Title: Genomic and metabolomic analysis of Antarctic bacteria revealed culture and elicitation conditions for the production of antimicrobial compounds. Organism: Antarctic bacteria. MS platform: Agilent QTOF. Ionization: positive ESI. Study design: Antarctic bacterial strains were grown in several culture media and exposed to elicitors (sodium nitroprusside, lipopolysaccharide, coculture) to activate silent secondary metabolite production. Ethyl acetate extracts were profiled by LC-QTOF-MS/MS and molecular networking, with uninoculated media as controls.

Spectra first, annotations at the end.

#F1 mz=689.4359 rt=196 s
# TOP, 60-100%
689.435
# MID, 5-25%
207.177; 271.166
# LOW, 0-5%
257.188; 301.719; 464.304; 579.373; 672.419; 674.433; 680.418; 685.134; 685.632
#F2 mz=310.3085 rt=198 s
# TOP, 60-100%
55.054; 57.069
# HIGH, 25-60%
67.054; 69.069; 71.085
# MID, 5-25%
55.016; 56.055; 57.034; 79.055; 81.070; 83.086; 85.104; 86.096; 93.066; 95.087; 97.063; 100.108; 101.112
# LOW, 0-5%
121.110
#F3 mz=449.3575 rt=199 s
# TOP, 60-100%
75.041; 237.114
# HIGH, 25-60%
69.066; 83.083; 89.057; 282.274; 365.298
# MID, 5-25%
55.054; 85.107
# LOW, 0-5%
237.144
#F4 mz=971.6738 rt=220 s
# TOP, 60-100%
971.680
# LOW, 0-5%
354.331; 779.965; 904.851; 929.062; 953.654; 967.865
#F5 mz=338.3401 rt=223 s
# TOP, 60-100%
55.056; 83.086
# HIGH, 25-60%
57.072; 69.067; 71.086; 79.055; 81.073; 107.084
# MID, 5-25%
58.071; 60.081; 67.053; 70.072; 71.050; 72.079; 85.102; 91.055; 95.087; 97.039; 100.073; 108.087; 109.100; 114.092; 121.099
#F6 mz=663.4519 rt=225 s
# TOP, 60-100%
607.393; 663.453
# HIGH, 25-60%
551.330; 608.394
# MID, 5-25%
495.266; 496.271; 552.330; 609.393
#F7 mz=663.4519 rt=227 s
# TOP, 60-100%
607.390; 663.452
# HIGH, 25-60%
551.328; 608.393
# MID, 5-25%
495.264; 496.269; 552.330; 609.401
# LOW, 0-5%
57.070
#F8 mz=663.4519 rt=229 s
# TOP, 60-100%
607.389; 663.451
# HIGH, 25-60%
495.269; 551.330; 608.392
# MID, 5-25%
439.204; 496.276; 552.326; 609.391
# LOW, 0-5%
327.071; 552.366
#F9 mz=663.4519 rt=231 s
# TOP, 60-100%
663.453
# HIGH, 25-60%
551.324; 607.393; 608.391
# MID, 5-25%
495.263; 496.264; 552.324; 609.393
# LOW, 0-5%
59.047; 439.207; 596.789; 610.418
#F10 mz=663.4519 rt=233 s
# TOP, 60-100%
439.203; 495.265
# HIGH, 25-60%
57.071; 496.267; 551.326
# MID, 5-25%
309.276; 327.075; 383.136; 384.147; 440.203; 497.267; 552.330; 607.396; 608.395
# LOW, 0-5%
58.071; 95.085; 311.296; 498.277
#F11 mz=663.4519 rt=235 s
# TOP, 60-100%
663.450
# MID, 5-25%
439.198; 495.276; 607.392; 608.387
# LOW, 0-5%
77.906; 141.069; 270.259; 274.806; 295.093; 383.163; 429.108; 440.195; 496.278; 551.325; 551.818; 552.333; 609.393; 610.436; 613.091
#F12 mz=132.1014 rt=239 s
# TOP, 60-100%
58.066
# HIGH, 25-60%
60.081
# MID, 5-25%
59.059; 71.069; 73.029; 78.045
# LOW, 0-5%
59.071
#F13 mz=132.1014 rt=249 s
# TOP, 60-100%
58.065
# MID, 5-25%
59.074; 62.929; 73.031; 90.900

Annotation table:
F1 (689.4359): No annotation.
F2 (310.3085): Composition C20H40NO+; not identified further.
Peak formulas, by exact mass: 55.016 C3H3O+; 55.054 C4H7+; 57.034 C3H5O+; 57.069 C4H9+; 67.054 C5H7+; 69.069 C5H9+; 71.085 C5H11+; 79.055 C6H7+; 81.070 C6H9+; 83.086 C6H11+; 86.096 C5H12N+; 95.087 C7H11+
F3 (449.3575): No annotation.
F4 (971.6738): No confident match or formula.
F5 (338.3401): Composition C22H44NO+; not identified further.
Peak formulas, by exact mass: 60.081 C3H10N+; 67.053 C5H7+; 71.050 C4H7O+; 71.086 C5H11+; 72.079 C4H10N+; 79.055 C6H7+; 83.086 C6H11+; 85.102 C6H13+; 91.055 C7H7+; 95.087 C7H11+; 107.084 C8H11+; 109.100 C8H13+; 114.092 C6H12NO+; 121.099 C9H13+
F6 (663.4519): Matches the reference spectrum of Tris(2,4-di-tert-butylphenyl)phosphate. Formula C42H63O4P, ion [M+H]+, structure CC(C)(C)c1ccc(OP(=O)(Oc2ccc(C(C)(C)C)cc2C(C)(C)C)Oc2ccc(C(C)(C)C)cc2C(C)(C)C)c(C(C)(C)C)c1.
Peak formulas, by exact mass: 495.266 C30H40O4P+; 551.330 C34H48O4P+; 607.393 C38H56O4P+ loss of C4H8; 663.453 precursor
F7 (663.4519): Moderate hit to Tris(2,4-di-tert-butylphenyl)phosphate, CC(C)(C)c1ccc(OP(=O)(Oc2ccc(C(C)(C)C)cc2C(C)(C)C)Oc2ccc(C(C)(C)C)cc2C(C)(C)C)c(C(C)(C)C)c1; C42H63O4P as [M+H]+. The formula is firmer than the structure.
Peak formulas, by exact mass: 495.264 C30H40O4P+; 551.328 C34H48O4P+; 607.390 C38H56O4P+ loss of C4H8; 609.401 C38H58O4P+ loss of C4H6; 663.452 precursor
F8 (663.4519): [M+H]+ of Tris(2,4-di-tert-butylphenyl)phosphate (C42H63O4P); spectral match. CC(C)(C)c1ccc(OP(=O)(Oc2ccc(C(C)(C)C)cc2C(C)(C)C)Oc2ccc(C(C)(C)C)cc2C(C)(C)C)c(C(C)(C)C)c1.
Peak formulas, by exact mass: 439.204 C26H32O4P+; 495.269 C30H40O4P+; 551.330 C34H48O4P+; 607.389 C38H56O4P+ loss of C4H8; 663.451 precursor
F9 (663.4519): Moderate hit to Tris(2,4-di-tert-butylphenyl)phosphate, c1cc(C(C)(C)C)cc(C(C)(C)C)c1OP(=O)(Oc1ccc(C(C)(C)C)cc1C(C)(C)C)Oc1ccc(C(C)(C)C)cc1C(C)(C)C; C42H63O4P as [M+H]+. The formula is firmer than the structure.
Peak formulas, by exact mass: 495.263 C30H40O4P+; 607.393 C38H56O4P+ loss of C4H8; 663.453 precursor
F10 (663.4519): Tentative: Tris(2,4-di-tert-butylphenyl)phosphate (C42H63O4P, [M+H]+), CC(C)(C)c1ccc(OP(=O)(Oc2ccc(C(C)(C)C)cc2C(C)(C)C)Oc2ccc(C(C)(C)C)cc2C(C)(C)C)c(C(C)(C)C)c1, or a close isomer.
Peak formulas, by exact mass: 327.075 C18H16O4P+; 383.136 C22H24O4P+; 439.203 C26H32O4P+; 495.265 C30H40O4P+; 551.326 C34H48O4P+
F11 (663.4519): Likely formula C42H63O4P ([M+H]+, ion C42H64O4P+).
Possible structures for C42H63O4P [M+H]+ (probability): Tris(2,4-di-tert-butylphenyl)phosphate, CC(C)(C)c1ccc(OP(=O)(Oc2ccc(C(C)(C)C)cc2C(C)(C)C)Oc2ccc(C(C)(C)C)cc2C(C)(C)C)c(C(C)(C)C)c1 (0.36); tris(2,6-ditert-butylphenyl) phosphate, CC(C)(C)c1cccc(C(C)(C)C)c1OP(=O)(Oc1c(C(C)(C)C)cccc1C(C)(C)C)Oc1c(C(C)(C)C)cccc1C(C)(C)C (0.04); not listed (0.60)
Peak formulas, by exact mass: 141.069 C11H9+; 439.198 C26H32O4P+; 551.325 C34H48O4P+; 607.392 C38H56O4P+ loss of C4H8; 663.450 precursor
F12 (132.1014): Composition C6H14NO2+; not identified further.
Possible structures for C6H13NO2 [M+H]+ (probability): Beta-alanine betaine, C[N+](C)(C)CCC(=O)[O-] (0.51); not listed (0.49)
Peak formulas, by exact mass: 58.066 C3H8N+ loss of C3H6O2; 60.081 C3H10N+ loss of C3H4O2; 73.029 C3H5O2+ loss of C3H9N
F13 (132.1014): Composition C6H14NO2+; not identified further.
Peak formulas, by exact mass: 58.065 C3H8N+ loss of C3H6O2
